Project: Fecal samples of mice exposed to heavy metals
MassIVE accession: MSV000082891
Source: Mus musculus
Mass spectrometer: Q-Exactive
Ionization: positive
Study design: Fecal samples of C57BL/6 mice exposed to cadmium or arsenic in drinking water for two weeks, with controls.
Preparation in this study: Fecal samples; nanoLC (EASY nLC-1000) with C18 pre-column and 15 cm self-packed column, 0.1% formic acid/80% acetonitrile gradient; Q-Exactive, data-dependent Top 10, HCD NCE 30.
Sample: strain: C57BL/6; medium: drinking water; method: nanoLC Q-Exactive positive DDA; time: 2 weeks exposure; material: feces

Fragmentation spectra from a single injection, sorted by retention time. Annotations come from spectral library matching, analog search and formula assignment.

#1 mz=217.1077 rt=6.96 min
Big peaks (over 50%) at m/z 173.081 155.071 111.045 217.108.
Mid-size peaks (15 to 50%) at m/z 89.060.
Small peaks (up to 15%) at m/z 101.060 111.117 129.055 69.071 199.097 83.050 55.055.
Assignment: The ion is C10H17O5+. Confidence 0.93.
Peak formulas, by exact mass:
  217.108 precursor
  199.097 C10H15O4+ (loss of H2O)
  173.081 C8H13O4+ (loss of C2H4O)
  155.071 C8H11O3+ (loss of C2H6O2)
  129.055 C6H9O3+ (loss of C4H8O2)
  111.117 C8H15+
  111.045 C6H7O2+
  101.060 C5H9O2+
  89.060 C4H9O2+
  83.050 C5H7O+
  69.071 C5H9+
  55.055 C4H7+

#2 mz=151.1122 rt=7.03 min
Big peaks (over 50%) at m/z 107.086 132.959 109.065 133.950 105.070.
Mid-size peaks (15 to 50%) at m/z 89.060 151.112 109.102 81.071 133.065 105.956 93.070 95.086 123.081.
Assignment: The ion is C10H15O+. Confidence 0.98.
Peak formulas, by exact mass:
  151.112 precursor
  123.081 C8H11O+ (loss of C2H4)
  109.102 C8H13+ (loss of C2H2O)
  109.065 C7H9O+ (loss of C3H6)
  107.086 C8H11+ (loss of C2H4O)
  105.070 C8H9+ (loss of C2H6O)
  95.086 C7H11+ (loss of C3H4O)
  93.070 C7H9+ (loss of C3H6O)
  81.071 C6H9+ (loss of C4H6O)

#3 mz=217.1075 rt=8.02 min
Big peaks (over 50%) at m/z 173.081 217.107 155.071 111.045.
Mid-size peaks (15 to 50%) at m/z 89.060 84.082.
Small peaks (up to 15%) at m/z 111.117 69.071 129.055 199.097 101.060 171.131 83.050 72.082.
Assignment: Ion C10H17O5+; neutral C10H16O5, RDBE 3; structure open.
Peak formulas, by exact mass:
  217.107 precursor
  199.097 C10H15O4+ (loss of H2O)
  173.081 C8H13O4+ (loss of C2H4O)
  155.071 C8H11O3+ (loss of C2H6O2)
  129.055 C6H9O3+ (loss of C4H8O2)
  111.117 C8H15+
  111.045 C6H7O2+
  101.060 C5H9O2+
  89.060 C4H9O2+
  83.050 C5H7O+
  69.071 C5H9+

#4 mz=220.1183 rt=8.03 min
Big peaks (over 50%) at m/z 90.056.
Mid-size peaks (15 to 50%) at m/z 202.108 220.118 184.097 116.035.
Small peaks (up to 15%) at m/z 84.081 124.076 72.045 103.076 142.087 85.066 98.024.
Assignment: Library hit: pantothenic acid; C9H17NO5; [M+H]+; CC(C)(CO)C(O)C(=O)NCCC(=O)O. Compound class: Organic oxygen compounds > Organooxygen compounds.
Peak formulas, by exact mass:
  220.118 precursor
  202.108 C9H16NO4+ (loss of H2O)
  184.097 C9H14NO3+ (loss of 2 H2O)
  142.087 C7H12NO2+ (loss of C2H6O3)
  124.076 C7H10NO+ (loss of C2H8O4)
  116.035 C4H6NO3+ (piece *C(=O)NCCC(=O)O)
  103.076 C5H11O2+ (piece *C(O)C(C)(C)CO)
  98.024 C4H4NO2+
  90.056 C3H8NO2+
  85.066 C5H9O+
  72.045 C3H6NO+

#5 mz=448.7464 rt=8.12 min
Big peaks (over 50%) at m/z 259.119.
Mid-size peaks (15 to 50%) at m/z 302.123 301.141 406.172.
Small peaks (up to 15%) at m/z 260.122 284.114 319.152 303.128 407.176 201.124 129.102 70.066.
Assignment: No confident match or formula.

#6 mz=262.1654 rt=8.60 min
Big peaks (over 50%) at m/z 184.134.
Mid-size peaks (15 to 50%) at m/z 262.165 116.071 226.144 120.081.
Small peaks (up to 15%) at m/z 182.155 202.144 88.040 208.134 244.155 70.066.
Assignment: The ion is C12H24NO5+. Confidence 1.00.
Peak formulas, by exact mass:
  262.165 precursor
  244.155 C12H22NO4+ (loss of H2O)
  226.144 C12H20NO3+ (loss of 2 H2O)
  208.134 C12H18NO2+ (loss of 3 H2O)
  202.144 C10H20NO3+ (loss of C2H4O2)
  184.134 C10H18NO2+ (loss of C2H6O3)
  182.155 C11H20NO+ (loss of CH4O4)
  120.081 C8H10N+
  116.071 C5H10NO2+
  88.040 C3H6NO2+
  70.066 C4H8N+

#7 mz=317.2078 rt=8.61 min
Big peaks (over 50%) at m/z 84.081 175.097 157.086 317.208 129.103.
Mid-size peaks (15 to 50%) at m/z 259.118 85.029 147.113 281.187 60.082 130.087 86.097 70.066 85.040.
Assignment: C15H29N2O5+; most likely C15H28N2O5 as [M+H]+. No structure assigned. Class: Carboxylic acids and derivatives. Confidence 0.84.
Candidates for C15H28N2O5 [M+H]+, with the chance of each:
  9-[[(5S)-5-amino-5-carboxypentyl]amino]-9-oxononanoic acid, NC(CCCCNC(=O)CCCCCCCC(=O)O)C(=O)O 17%
  9-[[(1S)-5-amino-1-carboxypentyl]amino]-9-oxononanoic acid, NCCCCC(NC(=O)CCCCCCCC(=O)O)C(=O)O (in silico) 13%
  something else 70%
Peak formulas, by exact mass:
  317.208 precursor
  281.187 C15H25N2O3+ (loss of 2 H2O)
  175.097 C8H15O4+
  157.086 C8H13O3+
  147.113 C6H15N2O2+
  130.087 C6H12NO2+
  129.103 C6H13N2O+
  86.097 C5H12N+
  85.040 C3H5N2O+
  85.029 C4H5O2+
  84.081 C5H10N+
  70.066 C4H8N+
  60.082 C3H10N+

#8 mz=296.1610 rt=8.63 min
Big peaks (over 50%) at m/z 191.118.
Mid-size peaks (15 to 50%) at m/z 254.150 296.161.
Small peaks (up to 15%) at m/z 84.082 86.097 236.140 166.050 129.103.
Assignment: Best ion formula, uncertain: C14H22N3O4+. Confidence 0.66.
Candidates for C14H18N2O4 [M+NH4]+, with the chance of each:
  2-(2-acetamidopropanoylamino)-3-phenylpropanoic acid, CC(=O)NC(C)C(=O)NC(Cc1ccccc1)C(=O)O 15%
  something else 85%
Peak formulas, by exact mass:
  296.161 precursor
  254.150 C12H20N3O3+ (loss of C2H2O)
  236.140 C12H18N3O2+ (loss of C2H4O2)
  191.118 C11H15N2O+
  166.050 C8H8NO3+
  129.103 C6H13N2O+
  86.097 C5H12N+
  84.082 C5H10N+
